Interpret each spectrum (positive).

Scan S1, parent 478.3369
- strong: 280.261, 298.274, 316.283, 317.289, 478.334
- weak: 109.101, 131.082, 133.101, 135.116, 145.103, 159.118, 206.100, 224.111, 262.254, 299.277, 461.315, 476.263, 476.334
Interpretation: Ion C24H48NO8+, likely [M+H]+ of C24H47NO8; structure open. Observed at 5.8 min.
Fragment ions: 478.334 = C24H48NO8+ precursor; 316.283 = C18H38NO3+; 280.261 = C18H34NO+; 224.111 = C8H18NO6+; 135.116 = C10H15+; 133.101 = C10H13+; 109.101 = C8H13+

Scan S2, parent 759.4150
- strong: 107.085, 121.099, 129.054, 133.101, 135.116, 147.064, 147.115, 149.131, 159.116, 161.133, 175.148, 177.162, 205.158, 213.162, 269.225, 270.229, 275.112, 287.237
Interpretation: Ion C38H63O15+, likely [M+H]+ of C38H62O15; structure open. Likely class: Prenol lipids. Observed at 5.9 min.
Fragment ions: 287.237 = C20H31O+; 275.112 = C12H19O7+; 269.225 = C20H29+; 213.162 = C16H21+; 205.158 = C14H21O+; 177.162 = C13H21+; 159.116 = C12H15+; 149.131 = C11H17+; 147.115 = C11H15+; 147.064 = C6H11O4+; 135.116 = C10H15+; 133.101 = C10H13+; 129.054 = C6H9O3+; 107.085 = C8H11+

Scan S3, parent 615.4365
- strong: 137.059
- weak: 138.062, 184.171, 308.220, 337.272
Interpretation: Composition C36H59N2O6+; not identified further. Likely class: Phenols. Observed at 6.5 min.
Fragment ions: 337.272 = C21H37O3+; 308.220 = C18H30NO3+; 137.059 = C8H9O2+
Possible structures for C18H29NO3 [2M+H]+ (probability): Dihydrocapsaicin, COc1cc(CNC(=O)CCCCCCC(C)C)ccc1O (0.30); n-vanillyldecanamide, CCCCCCCCCC(=O)NCc1ccc(O)c(OC)c1 (0.21); N-[(4-hydroxy-3-methoxyphenyl)methyl]-7-methylnonanamide, CCC(C)CCCCCC(=O)NCc1ccc(O)c(OC)c1 (0.06); other (0.43)

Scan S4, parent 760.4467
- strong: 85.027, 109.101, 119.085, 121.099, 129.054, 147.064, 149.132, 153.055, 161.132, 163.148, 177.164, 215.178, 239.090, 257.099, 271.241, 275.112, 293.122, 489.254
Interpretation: Ion C38H66NO14+, likely [M+NH4]+ of C38H62O14; structure open. Observed at 6.5 min.
Fragment ions: 293.122 = C12H21O8+; 275.112 = C12H19O7+; 271.241 = C20H31+; 239.090 = C12H15O5+; 215.178 = C16H23+; 163.148 = C12H19+; 161.132 = C12H17+; 153.055 = C8H9O3+; 149.132 = C11H17+; 147.064 = C6H11O4+; 129.054 = C6H9O3+; 119.085 = C9H11+; 109.101 = C8H13+; 85.027 = C4H5O2+

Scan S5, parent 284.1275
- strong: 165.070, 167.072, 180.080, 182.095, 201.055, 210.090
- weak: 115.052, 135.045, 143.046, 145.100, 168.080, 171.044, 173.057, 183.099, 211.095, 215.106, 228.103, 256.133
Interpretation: Ion C17H18NO3+, likely [M+H]+ of C17H17NO3; structure open. Observed at 6.6 min.
Fragment ions: 256.133 = C16H18NO2+; 215.106 = C14H15O2+; 210.090 = C14H12NO+; 182.095 = C13H12N+; 180.080 = C13H10N+; 167.072 = C12H9N+•; 165.070 = C13H9+; 145.100 = C11H13+

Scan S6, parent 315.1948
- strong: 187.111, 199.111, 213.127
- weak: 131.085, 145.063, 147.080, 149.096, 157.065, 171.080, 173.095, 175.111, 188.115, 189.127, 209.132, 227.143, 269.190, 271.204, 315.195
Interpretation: 1,4a-dimethyl-9-oxo-7-propan-2-yl-3,4,10,10a-tetrahydro-2H-phenanthrene-1-carboxylic acid, C20H26O3, [M+H]+, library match (level 2). SMILES c12ccc(C(C)C)cc1C(=O)CC1C(C)(C(=O)O)CCCC21C. Observed at 6.8 min.
Fragment ions: 315.195 = C20H27O3+ precursor; 271.204 = C19H27O+; 227.143 = C16H19O+; 213.127 = C15H17O+; 209.132 = C16H17+; 199.111 = C14H15O+; 187.111 = C13H15O+; 175.111 = C12H15O+; 173.095 = C12H13O+; 171.080 = C12H11O+; 149.096 = C10H13O+; 147.080 = C10H11O+; 145.063 = C10H9O+; 131.085 = C10H11+

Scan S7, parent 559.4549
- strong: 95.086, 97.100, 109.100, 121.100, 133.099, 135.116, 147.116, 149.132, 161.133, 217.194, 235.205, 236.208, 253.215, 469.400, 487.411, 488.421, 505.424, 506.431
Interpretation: Ion C32H63O7+, likely [M+H]+ of C32H62O7; structure open. Observed at 7.4 min.
Fragment ions: 506.431 = C32H58O4+•; 505.424 = C32H57O4+; 488.421 = C32H56O3+•; 487.411 = C32H55O3+; 469.400 = C32H53O2+; 253.215 = C16H29O2+; 235.205 = C16H27O+; 217.194 = C16H25+; 149.132 = C11H17+; 147.116 = C11H15+; 135.116 = C10H15+; 121.100 = C9H13+; 109.100 = C8H13+; 95.086 = C7H11+
Possible structures for C32H62O7 [M+H]+ (probability): O=C(O)CCCCCCCCC(O)CCCCCCOC(=O)CCCCCCCCC(O)CCCCCCO (0.17); O=C(O)CCCCCCCCC(CCCCCCO)OC(=O)CCCCCCCCC(O)CCCCCCO (0.06); other (0.77)

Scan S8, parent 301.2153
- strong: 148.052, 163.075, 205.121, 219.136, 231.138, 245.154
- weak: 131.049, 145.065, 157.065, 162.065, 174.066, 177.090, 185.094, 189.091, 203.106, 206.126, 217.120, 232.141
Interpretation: Composition C20H29O2+; not identified further. Observed at 7.5 min.
Fragment ions: 245.154 = C16H21O2+; 231.138 = C15H19O2+; 219.136 = C14H19O2+; 217.120 = C14H17O2+; 205.121 = C13H17O2+; 203.106 = C13H15O2+; 185.094 = C13H13O+; 177.090 = C11H13O2+; 163.075 = C10H11O2+; 157.065 = C11H9O+; 148.052 = C9H8O2+•; 145.065 = C10H9O+; 131.049 = C9H7O+
Possible structures for C20H28O2 [M+H]+ (probability): C=C(C)c1cc2c(c(OC)c1O)C1(C)CCCC(C)(C)C1C2 (0.09); COc1c(C(C)C)cc2c(c1O)C1=C(CC2)C(C)(C)CCC1 (in silico) (0.03); other (0.88)

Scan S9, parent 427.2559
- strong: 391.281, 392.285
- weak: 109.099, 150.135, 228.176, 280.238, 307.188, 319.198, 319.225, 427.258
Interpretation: Unassigned. Observed at 7.9 min.

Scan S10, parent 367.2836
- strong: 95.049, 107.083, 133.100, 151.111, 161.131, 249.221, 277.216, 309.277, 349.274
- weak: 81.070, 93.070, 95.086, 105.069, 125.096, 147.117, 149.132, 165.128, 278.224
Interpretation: Tentative composition C22H39O4+. Observed at 7.9 min.
Fragment ions: 349.274 = C22H37O3+; 309.277 = C20H37O2+; 278.224 = C18H30O2+•; 277.216 = C18H29O2+; 249.221 = C17H29O+; 165.128 = C11H17O+; 161.131 = C12H17+; 151.111 = C10H15O+; 149.132 = C11H17+; 133.100 = C10H13+; 125.096 = C8H13O+; 105.069 = C8H9+; 95.086 = C7H11+; 95.049 = C6H7O+; 93.070 = C7H9+; 81.070 = C6H9+

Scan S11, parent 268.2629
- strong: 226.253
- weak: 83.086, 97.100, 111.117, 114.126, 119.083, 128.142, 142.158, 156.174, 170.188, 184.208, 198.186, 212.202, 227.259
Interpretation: Composition C17H34NO+; not identified further. Observed at 8.1 min.
Fragment ions: 226.253 = C15H32N+; 156.174 = C10H22N+; 142.158 = C9H20N+; 111.117 = C8H15+; 97.100 = C7H13+; 83.086 = C6H11+
Possible structures for C17H33NO [M+H]+ (probability): CCCCC=CCCCCCCCCCNC(C)=O (in silico) (0.10); other (0.90)

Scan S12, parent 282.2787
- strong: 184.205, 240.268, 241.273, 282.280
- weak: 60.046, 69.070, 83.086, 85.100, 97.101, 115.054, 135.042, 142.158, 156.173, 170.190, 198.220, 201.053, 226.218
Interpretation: Composition C18H36NO+; not identified further. Observed at 8.4 min.
Fragment ions: 282.280 = C18H36NO+ precursor; 240.268 = C16H34N+; 198.220 = C13H28N+; 184.205 = C12H26N+; 170.190 = C11H24N+; 156.173 = C10H22N+; 142.158 = C9H20N+; 97.101 = C7H13+; 83.086 = C6H11+; 69.070 = C5H9+
Possible structures for C18H35NO [M+H]+ (probability): CCCCCCC=CCCCCCCCCNC(C)=O (in silico) (0.16); other (0.84)

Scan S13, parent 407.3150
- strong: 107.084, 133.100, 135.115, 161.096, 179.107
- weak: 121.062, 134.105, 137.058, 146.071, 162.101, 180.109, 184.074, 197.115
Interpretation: Ion C25H43O4+, likely [M+H]+ of C25H42O4; structure open. Observed at 9.6 min.
Fragment ions: 179.107 = C11H15O2+; 161.096 = C11H13O+; 137.058 = C8H9O2+; 133.100 = C10H13+; 107.084 = C8H11+
Possible structures for C25H42O4 [M+H]+ (probability): CCCCCCCCCCCCCC(=O)OC1CC(C)(C)C2=CC(=O)OC2(C)C1 (in silico) (0.21); other (0.79)

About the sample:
Source given for the study: food metagenome
Acquired on: maXis
This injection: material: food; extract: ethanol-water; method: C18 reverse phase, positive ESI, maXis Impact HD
Title: GFOP - Food - Plate1-26;28
Accession: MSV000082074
